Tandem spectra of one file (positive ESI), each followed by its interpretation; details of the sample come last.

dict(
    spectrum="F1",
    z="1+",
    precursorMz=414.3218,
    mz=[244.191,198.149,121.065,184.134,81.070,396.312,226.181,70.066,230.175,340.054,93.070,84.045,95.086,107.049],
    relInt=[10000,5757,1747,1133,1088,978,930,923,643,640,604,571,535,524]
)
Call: Ion C23H44NO5+, likely [M+H]+ of C23H43NO5; structure open. Confidence 0.72. tR 9.5 min.
Peak formulas, by exact mass: 70.066 C4H8N+; 81.070 C6H9+; 84.045 C4H6NO+; 93.070 C7H9+; 95.086 C7H11+; 107.049 C7H7O+; 121.065 C8H9O+; 184.134 C10H18NO2+; 198.149 C11H20NO2+; 226.181 C13H24NO2+; 230.175 C12H24NO3+; 244.191 C13H26NO3+; 396.312 C23H42NO4+ loss of H2O

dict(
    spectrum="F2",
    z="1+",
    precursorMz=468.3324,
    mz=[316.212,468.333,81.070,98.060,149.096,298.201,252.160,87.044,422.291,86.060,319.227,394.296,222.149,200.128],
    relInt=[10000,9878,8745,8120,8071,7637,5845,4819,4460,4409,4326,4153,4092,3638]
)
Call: Ion formula C26H46NO6+; adduct and structure open. Confidence 0.90. tR 9.5 min.
Peak formulas, by exact mass: 81.070 C6H9+; 86.060 C4H8NO+; 87.044 C4H7O2+; 98.060 C5H8NO+; 149.096 C10H13O+; 200.128 C10H18NO3+; 222.149 C13H20NO2+; 252.160 C14H22NO3+; 298.201 C16H28NO4+; 316.212 C16H30NO5+; 319.227 C20H31O3+; 394.296 C23H40NO4+ loss of C3H6O2; 422.291 C24H40NO5+ loss of C2H6O; 468.333 C26H46NO6+ (precursor)

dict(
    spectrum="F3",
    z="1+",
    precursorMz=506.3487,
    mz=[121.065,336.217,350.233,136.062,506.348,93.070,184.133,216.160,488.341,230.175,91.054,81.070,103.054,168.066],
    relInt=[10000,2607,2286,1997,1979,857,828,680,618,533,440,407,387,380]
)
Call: Tentative composition C29H48NO6+. Confidence 0.89. tR 9.5 min.
Peak formulas, by exact mass: 81.070 C6H9+; 91.054 C7H7+; 93.070 C7H9+; 121.065 C8H9O+; 184.133 C10H18NO2+; 216.160 C11H22NO3+; 230.175 C12H24NO3+; 336.217 C19H30NO4+; 350.233 C20H32NO4+; 506.348 C29H48NO6+ (precursor)

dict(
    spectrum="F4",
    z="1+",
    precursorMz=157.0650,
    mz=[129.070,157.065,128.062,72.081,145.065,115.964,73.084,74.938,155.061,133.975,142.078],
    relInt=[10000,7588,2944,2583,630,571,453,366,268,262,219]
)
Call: Ion formula C11H9O+; adduct and structure open. Confidence 1.00. tR 9.5 min.
Possible structures for C11H8O [M+H]+ (probability): 1-Naphthaldehyde, O=Cc1cccc2ccccc12, p=24%; cyclopenta[8]annulen-3-one, O=c1ccc2ccccccc1=2, p=9%; 2-Naphthaldehyde, O=Cc1ccc2ccccc2c1, p=6%; 4,5-Benzotropone, O=c1ccc2ccccc2cc1, p=4%; not listed, p=57%
Peak formulas, by exact mass: 128.062 C10H8+•; 129.070 C10H9+ loss of CO

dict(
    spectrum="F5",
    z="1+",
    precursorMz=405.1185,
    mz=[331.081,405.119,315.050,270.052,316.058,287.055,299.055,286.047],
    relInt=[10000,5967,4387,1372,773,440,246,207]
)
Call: Ion C20H21O9+, likely [M+H]+ of C20H20O9; structure open. Confidence 0.90. tR 9.6 min.
Peak formulas, by exact mass: 270.052 C15H10O5+•; 287.055 C15H11O6+; 315.050 C16H11O7+ loss of C4H10O2; 331.081 C17H15O7+ loss of C3H6O2; 405.119 C20H21O9+ (precursor)

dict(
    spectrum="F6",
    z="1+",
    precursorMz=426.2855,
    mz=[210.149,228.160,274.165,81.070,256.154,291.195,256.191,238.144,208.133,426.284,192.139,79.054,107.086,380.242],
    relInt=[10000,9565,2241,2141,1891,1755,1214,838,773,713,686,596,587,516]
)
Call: Ion formula C23H40NO6+; adduct and structure open. Confidence 0.97. tR 9.6 min.
Peak formulas, by exact mass: 79.054 C6H7+; 81.070 C6H9+; 107.086 C8H11+; 192.139 C12H18NO+; 208.133 C12H18NO2+; 210.149 C12H20NO2+; 228.160 C12H22NO3+; 238.144 C13H20NO3+; 256.154 C13H22NO4+; 256.191 C14H26NO3+; 274.165 C13H24NO5+; 291.195 C18H27O3+; 380.242 C21H34NO5+ loss of C2H6O; 426.284 C23H40NO6+ (precursor)

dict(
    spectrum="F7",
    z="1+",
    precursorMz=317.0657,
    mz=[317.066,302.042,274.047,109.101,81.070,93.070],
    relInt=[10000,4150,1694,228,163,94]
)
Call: Ion formula C16H13O7+; adduct and structure open. Confidence 1.00. tR 9.6 min.
Peak formulas, by exact mass: 274.047 C14H10O6+•; 302.042 C15H10O7+•; 317.066 C16H13O7+ (precursor)

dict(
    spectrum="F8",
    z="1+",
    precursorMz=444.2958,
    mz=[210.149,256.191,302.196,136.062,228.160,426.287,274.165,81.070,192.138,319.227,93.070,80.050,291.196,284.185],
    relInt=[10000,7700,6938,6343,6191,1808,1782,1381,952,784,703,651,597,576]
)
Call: Ion C23H42NO7+, likely [M+H]+ of C23H41NO7; structure open. Confidence 0.78. tR 9.6 min.
Peak formulas, by exact mass: 80.050 C5H6N+; 81.070 C6H9+; 93.070 C7H9+; 192.138 C12H18NO+; 210.149 C12H20NO2+; 228.160 C12H22NO3+; 256.191 C14H26NO3+; 274.165 C13H24NO5+; 284.185 C15H26NO4+; 302.196 C15H28NO5+; 319.227 C20H31O3+; 426.287 C23H40NO6+ loss of H2O

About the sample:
Species named by the depositors: Solanum lycopersicum
Mass spectrometer: Q Exactive
Method: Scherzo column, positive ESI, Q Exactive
Extract: methanol-water (1:1)
Study: Tomato Endophyte Positive Mode
